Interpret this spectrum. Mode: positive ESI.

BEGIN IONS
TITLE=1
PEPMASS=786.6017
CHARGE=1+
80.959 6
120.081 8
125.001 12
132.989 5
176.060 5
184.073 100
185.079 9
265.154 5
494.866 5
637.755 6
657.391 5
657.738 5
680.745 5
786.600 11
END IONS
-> Level 3: PC 36:2 | C44H84NO8P | [M+H]+. Observed at 393 s.

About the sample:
Acquired on: maXis
Method: RPLC positive mode, maXis impact HD
Run type: blank
Study: human breast milk metabolomics (positive mode)
Accession: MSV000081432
